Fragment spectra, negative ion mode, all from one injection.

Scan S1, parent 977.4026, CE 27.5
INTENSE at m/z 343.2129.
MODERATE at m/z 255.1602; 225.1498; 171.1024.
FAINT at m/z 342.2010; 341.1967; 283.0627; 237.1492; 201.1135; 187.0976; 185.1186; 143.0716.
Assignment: Not annotated.

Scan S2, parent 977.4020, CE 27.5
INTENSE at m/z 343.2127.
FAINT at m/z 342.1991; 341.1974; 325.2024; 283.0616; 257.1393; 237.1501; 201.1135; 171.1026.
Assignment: No annotation.

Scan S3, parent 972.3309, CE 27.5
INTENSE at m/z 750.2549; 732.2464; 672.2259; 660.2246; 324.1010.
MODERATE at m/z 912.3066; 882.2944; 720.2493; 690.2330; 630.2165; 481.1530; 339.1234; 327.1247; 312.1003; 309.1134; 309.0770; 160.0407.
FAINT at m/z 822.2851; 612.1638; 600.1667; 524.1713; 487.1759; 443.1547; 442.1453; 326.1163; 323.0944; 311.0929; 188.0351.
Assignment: Not annotated.

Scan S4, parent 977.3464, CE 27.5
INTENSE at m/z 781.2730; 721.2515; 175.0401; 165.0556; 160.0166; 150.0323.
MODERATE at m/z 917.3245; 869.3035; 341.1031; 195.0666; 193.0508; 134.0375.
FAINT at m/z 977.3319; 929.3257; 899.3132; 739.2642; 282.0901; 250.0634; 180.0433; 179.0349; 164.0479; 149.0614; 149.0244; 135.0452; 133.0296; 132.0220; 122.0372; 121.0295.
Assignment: Unassigned.

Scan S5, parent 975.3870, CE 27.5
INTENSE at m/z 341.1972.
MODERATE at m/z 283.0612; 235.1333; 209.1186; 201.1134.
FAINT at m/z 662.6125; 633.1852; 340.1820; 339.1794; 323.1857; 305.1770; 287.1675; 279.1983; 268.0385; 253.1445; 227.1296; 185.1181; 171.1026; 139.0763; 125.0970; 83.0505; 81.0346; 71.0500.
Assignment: Not annotated.

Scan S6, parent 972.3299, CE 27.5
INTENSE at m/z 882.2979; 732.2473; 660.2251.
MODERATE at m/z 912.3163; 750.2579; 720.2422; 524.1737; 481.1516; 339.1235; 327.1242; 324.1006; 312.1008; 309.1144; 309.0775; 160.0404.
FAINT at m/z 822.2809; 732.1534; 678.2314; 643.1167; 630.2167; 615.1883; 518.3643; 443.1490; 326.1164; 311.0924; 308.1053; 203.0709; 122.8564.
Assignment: Unassigned.

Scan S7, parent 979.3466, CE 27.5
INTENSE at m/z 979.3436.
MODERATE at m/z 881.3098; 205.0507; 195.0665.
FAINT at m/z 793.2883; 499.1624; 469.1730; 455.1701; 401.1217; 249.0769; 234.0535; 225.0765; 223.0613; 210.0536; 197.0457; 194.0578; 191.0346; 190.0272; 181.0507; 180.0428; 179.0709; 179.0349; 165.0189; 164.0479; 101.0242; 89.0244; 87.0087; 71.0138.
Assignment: The ion is C46H59O23-. (p = 0.94).
Peak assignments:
- 979.3436: C46H59O23- precursor
- 881.3098: C41H53O21- (loss of C5H6O2)
- 499.1624: C26H27O10-
- 469.1730: C22H29O11-
- 455.1701: C25H27O8-
- 249.0769: C13H13O5-
- 234.0535: C12H10O5-•
- 225.0765: C11H13O5-
- 223.0613: C11H11O5-
- 205.0507: C11H9O4-
- 197.0457: C9H9O5-
- 195.0665: C10H11O4-
- 191.0346: C10H7O4-
- 190.0272: C10H6O4-•
- 181.0507: C9H9O4-
- 180.0428: C9H8O4-•
- 179.0709: C10H11O3-
- 179.0349: C9H7O4-
- 165.0189: C8H5O4-
- 164.0479: C9H8O3-•
- 101.0242: C4H5O3-
- 89.0244: C3H5O3-
- 87.0087: C3H3O3-
- 71.0138: C3H3O2-

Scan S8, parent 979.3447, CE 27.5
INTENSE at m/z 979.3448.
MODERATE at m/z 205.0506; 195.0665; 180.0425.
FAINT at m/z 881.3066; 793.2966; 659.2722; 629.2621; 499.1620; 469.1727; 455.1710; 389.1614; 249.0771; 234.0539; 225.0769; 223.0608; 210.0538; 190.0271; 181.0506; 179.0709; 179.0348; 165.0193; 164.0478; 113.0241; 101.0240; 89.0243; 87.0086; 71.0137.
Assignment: The ion is C46H59O23-. (p = 0.94).
Peak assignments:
- 979.3448: C46H59O23- precursor
- 881.3066: C41H53O21- (loss of C5H6O2)
- 659.2722: C34H43O13-
- 629.2621: C33H41O12-
- 499.1620: C26H27O10-
- 469.1727: C22H29O11-
- 455.1710: C25H27O8-
- 389.1614: C21H25O7-
- 249.0771: C13H13O5-
- 225.0769: C11H13O5-
- 223.0608: C11H11O5-
- 205.0506: C11H9O4-
- 195.0665: C10H11O4-
- 190.0271: C10H6O4-•
- 181.0506: C9H9O4-
- 180.0425: C9H8O4-•
- 179.0709: C10H11O3-
- 179.0348: C9H7O4-
- 165.0193: C8H5O4-
- 164.0478: C9H8O3-•
- 113.0241: C5H5O3-
- 101.0240: C4H5O3-
- 89.0243: C3H5O3-
- 87.0086: C3H3O3-
- 71.0137: C3H3O2-

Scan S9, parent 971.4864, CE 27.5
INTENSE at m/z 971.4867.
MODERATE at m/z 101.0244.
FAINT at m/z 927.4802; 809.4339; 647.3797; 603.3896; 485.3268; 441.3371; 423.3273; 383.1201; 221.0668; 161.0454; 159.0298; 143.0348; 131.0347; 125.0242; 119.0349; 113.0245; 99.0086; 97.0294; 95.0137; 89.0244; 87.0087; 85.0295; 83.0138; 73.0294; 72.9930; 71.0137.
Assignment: The ion is C48H75O20-. (p = 0.93).
Peak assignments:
- 971.4867: C48H75O20- precursor
- 809.4339: C42H65O15- (loss of C6H10O5)
- 647.3797: C36H55O10-
- 603.3896: C35H55O8-
- 485.3268: C30H45O5-
- 441.3371: C29H45O3-
- 423.3273: C29H43O2-
- 383.1201: C14H23O12-
- 221.0668: C8H13O7-
- 161.0454: C6H9O5-
- 143.0348: C6H7O4-
- 131.0347: C5H7O4-
- 125.0242: C6H5O3-
- 119.0349: C4H7O4-
- 113.0245: C5H5O3-
- 101.0244: C4H5O3-
- 99.0086: C4H3O3-
- 97.0294: C5H5O2-
- 95.0137: C5H3O2-
- 89.0244: C3H5O3-
- 87.0087: C3H3O3-
- 85.0295: C4H5O2-
- 83.0138: C4H3O2-
- 73.0294: C3H5O2-
- 72.9930: C2HO3-
- 71.0137: C3H3O2-

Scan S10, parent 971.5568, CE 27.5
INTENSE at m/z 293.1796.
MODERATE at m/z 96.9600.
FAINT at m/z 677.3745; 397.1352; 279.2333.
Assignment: No annotation.

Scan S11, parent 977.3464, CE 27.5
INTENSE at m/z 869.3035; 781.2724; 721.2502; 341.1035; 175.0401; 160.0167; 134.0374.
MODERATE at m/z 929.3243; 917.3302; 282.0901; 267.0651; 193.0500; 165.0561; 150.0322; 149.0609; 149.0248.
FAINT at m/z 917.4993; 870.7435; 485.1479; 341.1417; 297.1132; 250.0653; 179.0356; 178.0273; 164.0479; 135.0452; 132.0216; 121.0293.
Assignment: No annotation.

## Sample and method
Organism listed for the study: Coptis chinensis
Instrument: Q Exactive
Title: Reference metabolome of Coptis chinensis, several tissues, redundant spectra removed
